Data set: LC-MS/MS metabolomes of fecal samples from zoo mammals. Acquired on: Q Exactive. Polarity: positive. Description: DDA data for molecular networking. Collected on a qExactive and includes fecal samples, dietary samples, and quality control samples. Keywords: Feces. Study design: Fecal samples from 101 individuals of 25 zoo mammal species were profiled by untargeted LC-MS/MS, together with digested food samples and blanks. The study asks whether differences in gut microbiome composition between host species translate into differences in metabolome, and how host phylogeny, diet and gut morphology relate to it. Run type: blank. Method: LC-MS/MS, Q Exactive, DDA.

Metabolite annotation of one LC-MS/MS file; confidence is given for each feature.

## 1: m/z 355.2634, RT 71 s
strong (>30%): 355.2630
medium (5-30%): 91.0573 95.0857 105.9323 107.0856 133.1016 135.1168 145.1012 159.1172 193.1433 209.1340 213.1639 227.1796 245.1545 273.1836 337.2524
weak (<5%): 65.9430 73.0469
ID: Ion formula C24H35O2+; adduct and structure open.
Peak formulas, by exact mass: 355.2630 = C24H35O2+ (precursor); 337.2524 = C24H33O+ loss of H2O; 245.1545 = C16H21O2+ loss of C8H14; 227.1796 = C17H23+ loss of C7H12O2; 213.1639 = C16H21+ loss of C8H14O2; 159.1172 = C12H15+ loss of C12H20O2; 145.1012 = C11H13+; 135.1168 = C10H15+; 133.1016 = C10H13+; 107.0856 = C8H11+; 95.0857 = C7H11+

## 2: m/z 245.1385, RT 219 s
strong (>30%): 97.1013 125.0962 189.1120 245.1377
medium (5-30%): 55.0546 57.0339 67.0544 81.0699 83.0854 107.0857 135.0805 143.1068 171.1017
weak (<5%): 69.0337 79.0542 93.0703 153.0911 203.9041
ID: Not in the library, but it fragments like Diethyl 2-methyl-3-oxosuccinate (CCOC(=O)C(=O)C(C)C(=O)OCC) offset by +42.0470 = +C3H6. So [M+H]+ of C12H20O5. The scaffold is a hypothesis.
Peak formulas, by exact mass: 245.1377 = C12H21O5+ (precursor); 189.1120 = C9H17O4+ loss of C3H4O; 171.1017 = C9H15O3+ loss of C3H6O2; 153.0911 = C9H13O2+ loss of C3H8O3; 135.0805 = C9H11O+ loss of C3H10O4; 125.0962 = C8H13O+ loss of C4H8O4; 107.0857 = C8H11+ loss of C4H10O5; 97.1013 = C7H13+ loss of C5H8O5; 93.0703 = C7H9+ loss of C5H12O5; 83.0854 = C6H11+ loss of C6H10O5; 81.0699 = C6H9+ loss of C6H12O5; 79.0542 = C6H7+ loss of C6H14O5; 69.0337 = C4H5O+ loss of C8H16O4; 67.0544 = C5H7+ loss of C7H14O5; 57.0339 = C3H5O+ loss of C9H16O4; 55.0546 = C4H7+ loss of C8H14O5

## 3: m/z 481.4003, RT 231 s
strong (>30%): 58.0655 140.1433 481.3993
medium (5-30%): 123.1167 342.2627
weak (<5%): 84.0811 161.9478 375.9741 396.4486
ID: [M+H]+ of Bis(2,2,6,6-tetramethyl-4-piperidyl)sebacate (C28H52N2O4); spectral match. CC1(C)CC(OC(=O)CCCCCCCCC(=O)OC2CC(C)(C)NC(C)(C)C2)CC(C)(C)N1. Class: Lipids and lipid-like molecules / Fatty Acyls.
Peak formulas, by exact mass: 481.3993 = C28H53N2O4+ (precursor); 342.2627 = C19H36NO4+ from *OC(=O)CCCCCCCCC(=O)OC1CC(C)(C)NC(C)(C)C1; 140.1433 = C9H18N+ from *C1CC(C)(C)NC(C)(C)C1; 123.1167 = C9H15+; 84.0811 = C5H10N+ tetrahydropyridinium (piperidine type); 58.0655 = C3H8N+

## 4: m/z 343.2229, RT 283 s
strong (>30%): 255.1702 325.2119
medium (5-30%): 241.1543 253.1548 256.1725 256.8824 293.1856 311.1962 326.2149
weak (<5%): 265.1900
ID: C17H31N2O5+; most likely C17H30N2O5 as [M+H]+. No structure assigned.
Peak formulas, by exact mass: 325.2119 = C17H29N2O4+ loss of H2O; 311.1962 = C16H27N2O4+ loss of CH4O; 293.1856 = C16H25N2O3+ loss of CH6O2; 255.1702 = C13H23N2O3+ loss of C4H8O2; 253.1548 = C13H21N2O3+ loss of C4H10O2; 241.1543 = C12H21N2O3+ loss of C5H10O2
Ranked candidates for C17H30N2O5 [M+H]+: CCCCC12CN3CC(C)(CN(C1)C3C(O)C(O)C(O)CO)C2=O 21%; not listed 79%

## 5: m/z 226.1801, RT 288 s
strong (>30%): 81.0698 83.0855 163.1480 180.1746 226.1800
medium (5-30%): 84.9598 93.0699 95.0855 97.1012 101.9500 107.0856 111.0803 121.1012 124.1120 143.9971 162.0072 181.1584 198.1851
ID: Ion formula C13H24NO2+; adduct and structure open.
Peak formulas, by exact mass: 226.1800 = C13H24NO2+ (precursor); 198.1851 = C12H24NO+ loss of CO; 181.1584 = C12H21O+ loss of CH3NO; 180.1746 = C12H22N+ loss of CH2O2; 163.1480 = C12H19+ loss of CH5NO2; 124.1120 = C8H14N+ loss of C5H10O2; 121.1012 = C9H13+ loss of C4H11NO2; 111.0803 = C7H11O+ loss of C6H13NO; 107.0856 = C8H11+ loss of C5H13NO2; 97.1012 = C7H13+ loss of C6H11NO2; 95.0855 = C7H11+ loss of C6H13NO2; 93.0699 = C7H9+ loss of C6H15NO2; 83.0855 = C6H11+ loss of C7H13NO2; 81.0698 = C6H9+ loss of C7H15NO2
Ranked candidates: 13-amino-13-oxotridecanoic acid, NC(=O)CCCCCCCCCCCC(=O)O as [M+H-H2O]+ (in silico) 9%; azacyclotetradecane-2,14-dione, O=C1CCCCCCCCCCCC(=O)N1 as [M+H]+ 3%; 12-(methylamino)-12-oxododecanoic acid, CNC(=O)CCCCCCCCCCC(=O)O as [M+H-H2O]+ 3%; not listed 85%

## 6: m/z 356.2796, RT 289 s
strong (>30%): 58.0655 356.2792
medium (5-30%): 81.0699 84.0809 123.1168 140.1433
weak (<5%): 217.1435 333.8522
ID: Ion formula C20H38NO4+; adduct and structure open. Likely class: Fatty Acyls.
Peak formulas, by exact mass: 356.2792 = C20H38NO4+ (precursor); 140.1433 = C9H18N+; 123.1168 = C9H15+; 84.0809 = C5H10N+; 81.0699 = C6H9+; 58.0655 = C3H8N+

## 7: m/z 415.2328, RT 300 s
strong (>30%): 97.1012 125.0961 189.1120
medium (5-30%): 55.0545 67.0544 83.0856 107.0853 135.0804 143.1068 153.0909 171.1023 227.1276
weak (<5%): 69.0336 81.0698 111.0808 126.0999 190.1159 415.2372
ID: Ion formula C21H35O8+; adduct and structure open.
Peak formulas, by exact mass: 415.2372 = C21H35O8+ (precursor); 227.1276 = C12H19O4+ loss of C9H16O4; 189.1120 = C9H17O4+; 171.1023 = C9H15O3+; 153.0909 = C9H13O2+; 143.1068 = C8H15O2+; 135.0804 = C9H11O+; 125.0961 = C8H13O+; 107.0853 = C8H11+; 97.1012 = C7H13+; 83.0856 = C6H11+; 67.0544 = C5H7+; 55.0545 = C4H7+

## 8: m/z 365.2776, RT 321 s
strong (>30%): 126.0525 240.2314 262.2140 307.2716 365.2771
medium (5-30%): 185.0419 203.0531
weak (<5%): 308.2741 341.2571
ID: Lauramidopropyl betaine, CCCCCCCCCCCC(=O)NCCC[N+](C)(C)CC(=O)[O-] or a close isomer (C19H38N2O3, [M+Na]+). Likely class: Carboxylic acids and derivatives.
Peak formulas, by exact mass: 365.2771 = C19H38N2NaO3+ (precursor); 307.2716 = C17H36N2NaO+ loss of C2H2O2; 262.2140 = C15H29NNaO+ loss of C4H9NO2; 240.2314 = C15H30NO+ loss of C4H8NNaO2; 126.0525 = C4H9NNaO2+
Ranked candidates for C19H38N2O3 [M+Na]+: Lauramidopropyl betaine, CCCCCCCCCCCC(=O)NCCC[N+](C)(C)CC(=O)[O-] 93%; not listed 7%

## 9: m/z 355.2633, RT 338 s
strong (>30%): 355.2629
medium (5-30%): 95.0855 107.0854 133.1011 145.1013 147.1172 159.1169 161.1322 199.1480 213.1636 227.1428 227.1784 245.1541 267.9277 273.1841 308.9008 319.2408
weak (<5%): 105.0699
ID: Ion formula C24H35O2+; adduct and structure open. Likely class: Steroids and steroid derivatives.
Peak formulas, by exact mass: 355.2629 = C24H35O2+ (precursor); 273.1841 = C18H25O2+ loss of C6H10; 245.1541 = C16H21O2+ loss of C8H14; 227.1428 = C16H19O+ loss of C8H16O; 213.1636 = C16H21+ loss of C8H14O2; 199.1480 = C15H19+ loss of C9H16O2; 161.1322 = C12H17+ loss of C12H18O2; 159.1169 = C12H15+ loss of C12H20O2; 147.1172 = C11H15+; 145.1013 = C11H13+; 133.1011 = C10H13+; 107.0854 = C8H11+; 105.0699 = C8H9+; 95.0855 = C7H11+

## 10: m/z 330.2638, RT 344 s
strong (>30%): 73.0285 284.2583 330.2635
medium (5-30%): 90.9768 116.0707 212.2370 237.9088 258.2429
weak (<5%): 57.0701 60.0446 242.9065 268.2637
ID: Ion formula C18H36NO4+; adduct and structure open. Likely class: Carboxylic acids and derivatives.
Peak formulas, by exact mass: 330.2635 = C18H36NO4+ (precursor); 284.2583 = C17H34NO2+ loss of CH2O2; 268.2637 = C17H34NO+ loss of CH2O3; 258.2429 = C15H32NO2+ loss of C3H4O2; 212.2370 = C14H30N+ loss of C4H6O4; 116.0707 = C5H10NO2+; 73.0285 = C3H5O2+; 57.0701 = C4H9+

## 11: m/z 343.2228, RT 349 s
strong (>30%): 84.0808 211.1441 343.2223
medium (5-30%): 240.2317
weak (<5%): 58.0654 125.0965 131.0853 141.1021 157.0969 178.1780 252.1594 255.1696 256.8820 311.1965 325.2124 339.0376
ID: C17H31N2O5+; most likely C17H30N2O5 as [M+H]+. No structure assigned.
Peak formulas, by exact mass: 343.2223 = C17H31N2O5+ (precursor); 325.2124 = C17H29N2O4+ loss of H2O; 311.1965 = C16H27N2O4+ loss of CH4O; 240.2317 = C15H30NO+ loss of C2HNO4; 211.1441 = C11H19N2O2+ loss of C6H12O3; 157.0969 = C7H13N2O2+ loss of C10H18O3; 84.0808 = C5H10N+

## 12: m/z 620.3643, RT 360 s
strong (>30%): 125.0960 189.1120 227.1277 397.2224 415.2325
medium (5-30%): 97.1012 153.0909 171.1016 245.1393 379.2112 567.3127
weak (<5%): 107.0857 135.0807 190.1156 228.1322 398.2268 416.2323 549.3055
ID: Tentative composition C30H54NO12+.
Peak formulas, by exact mass: 415.2325 = C21H35O8+; 397.2224 = C21H33O7+; 245.1393 = C12H21O5+; 227.1277 = C12H19O4+; 189.1120 = C9H17O4+; 171.1016 = C9H15O3+; 153.0909 = C9H13O2+; 125.0960 = C8H13O+; 97.1012 = C7H13+

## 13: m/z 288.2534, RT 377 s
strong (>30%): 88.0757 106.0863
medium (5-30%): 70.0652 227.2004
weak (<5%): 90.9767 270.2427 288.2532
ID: C16H33NO3, seen as [M+H]+. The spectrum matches Lauryl diethanolamide, CCCCCCCCCCCC(=O)N(CCO)CCO (MSI level 2). Chain isomers are possible. Belongs to Fatty Acyls.
Peak formulas, by exact mass: 288.2532 = C16H34NO3+ (precursor); 270.2427 = C16H32NO2+ loss of H2O; 227.2004 = C14H27O2+ loss of C2H7NO; 106.0863 = C4H12NO2+ loss of C12H22O; 88.0757 = C4H10NO+; 70.0652 = C4H8N+

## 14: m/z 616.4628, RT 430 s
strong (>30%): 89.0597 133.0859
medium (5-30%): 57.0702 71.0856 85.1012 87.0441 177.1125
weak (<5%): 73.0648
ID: C30H66NO11+; most likely C30H62O11 as [M+NH4]+. No structure assigned.
Peak formulas, by exact mass: 177.1125 = C8H17O4+; 133.0859 = C6H13O3+; 89.0597 = C4H9O2+; 87.0441 = C4H7O2+; 85.1012 = C6H13+; 71.0856 = C5H11+; 57.0702 = C4H9+
Ranked candidates for C30H62O11 [M+NH4]+: CCCCCCCCCCOCCOCCOCCOCCOCCOCCOCCOCCOCCOCCO 46%; not listed 54%

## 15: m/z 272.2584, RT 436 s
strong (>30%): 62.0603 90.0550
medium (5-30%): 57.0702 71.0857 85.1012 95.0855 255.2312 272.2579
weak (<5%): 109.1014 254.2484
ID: Fragments are those of a N-acylethanolamine. Mass fits NAE 14:0, C16H33NO2, as [M+H]+. The spectrum gives chain length, not branching or attachment site.
Peak formulas, by exact mass: 272.2579 = C16H34NO2+ (precursor); 255.2312 = C16H31O2+ loss of NH3; 254.2484 = C16H32NO+ loss of H2O; 95.0855 = C7H11+ loss of C9H23NO2; 90.0550 = C3H8NO2+ loss of C13H26; 85.1012 = C6H13+ loss of C10H21NO2; 71.0857 = C5H11+; 62.0603 = C2H8NO+; 57.0702 = C4H9+

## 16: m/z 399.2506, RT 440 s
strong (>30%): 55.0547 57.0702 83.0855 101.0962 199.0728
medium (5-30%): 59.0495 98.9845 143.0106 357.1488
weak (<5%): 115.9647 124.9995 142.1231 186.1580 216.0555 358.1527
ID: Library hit: Tri(butoxyethyl)phosphate; C18H39O7P; [M+H]+; CCCCOCCOP(=O)(OCCOCCCC)OCCOCCCC.
Peak formulas, by exact mass: 199.0728 = C6H16O5P+; 143.0106 = C2H8O5P+; 124.9995 = C2H6O4P+; 101.0962 = C6H13O+ from *CCOCCCC; 98.9845 = H4O4P+; 83.0855 = C6H11+; 59.0495 = C3H7O+; 57.0702 = C4H9+ from *CCCC; 55.0547 = C4H7+

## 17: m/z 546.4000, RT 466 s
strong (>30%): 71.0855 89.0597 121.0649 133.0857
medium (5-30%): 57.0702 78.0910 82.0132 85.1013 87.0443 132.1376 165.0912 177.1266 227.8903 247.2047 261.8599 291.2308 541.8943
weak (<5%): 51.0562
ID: C29H56NO8+; most likely C29H52O8 as [M+NH4]+. No structure assigned. Likely class: Phenol ethers.
Peak formulas, by exact mass: 291.2308 = C19H31O2+; 247.2047 = C17H27O+; 177.1266 = C12H17O+; 165.0912 = C10H13O2+; 121.0649 = C8H9O+; 87.0443 = C4H7O2+; 85.1013 = C6H13+; 71.0855 = C5H11+; 57.0702 = C4H9+
Ranked candidates for C29H52O8 [M+NH4]+: CCCCCCCCCc1ccc(OCCOCCOCCOCCOCCOCCOCCO)cc1 49%; CCCCCCC(C)(C)c1ccc(OCCOCCOCCOCCOCCOCCOCCO)cc1 6%; CCC(C)CCC(CC)c1ccc(OCCOCCOCCOCCOCCOCCOCCO)cc1 5%; CC(C)CCCCCCc1ccc(OCCOCCOCCOCCOCCOCCOCCO)cc1 3%; not listed 37%

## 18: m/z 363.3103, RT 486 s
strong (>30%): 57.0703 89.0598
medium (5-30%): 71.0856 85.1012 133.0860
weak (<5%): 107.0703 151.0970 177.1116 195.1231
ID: [M+H]+ of C20H42O5. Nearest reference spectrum 3,6,9,12-Tetraoxatetracosan-1-ol, C(CO)OCCOCCOCCOCCCCCCCCCCCC; the fit is partial, so an isomer is as likely. Branching and double-bond position are not determined by this spectrum.
Peak formulas, by exact mass: 195.1231 = C8H19O5+ loss of C12H24; 151.0970 = C6H15O4+; 107.0703 = C4H11O3+; 85.1012 = C6H13+; 71.0856 = C5H11+; 57.0703 = C4H9+

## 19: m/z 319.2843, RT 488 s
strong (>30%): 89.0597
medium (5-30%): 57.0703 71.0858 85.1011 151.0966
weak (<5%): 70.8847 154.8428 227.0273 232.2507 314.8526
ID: Level 2: Triethylene Glycol Monododecyl Ether | C18H38O4 | [M+H]+ | C(O)COCCOCCOCCCCCCCCCCCC The spectrum does not place double bonds or branches.
Peak formulas, by exact mass: 151.0966 = C6H15O4+ loss of C12H24; 85.1011 = C6H13+; 71.0858 = C5H11+; 57.0703 = C4H9+

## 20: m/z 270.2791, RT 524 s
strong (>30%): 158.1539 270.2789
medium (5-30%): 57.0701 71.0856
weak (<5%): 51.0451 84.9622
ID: C17H36NO+; most likely C17H35NO as [M+H]+. No structure assigned.
Peak formulas, by exact mass: 270.2789 = C17H36NO+ (precursor); 158.1539 = C9H20NO+ loss of C8H16; 71.0856 = C5H11+ loss of C12H25NO; 57.0701 = C4H9+
Ranked candidates for C17H35NO [M+H]+: N,N-bis(2-ethylhexyl)formamide, CCCCC(CC)CN(C=O)CC(CC)CCCC 28%; N,N-dioctylformamide, CCCCCCCCN(C=O)CCCCCCCC 6%; N-octylnonanamide, CCCCCCCCNC(=O)CCCCCCCC 4%; not listed 62%
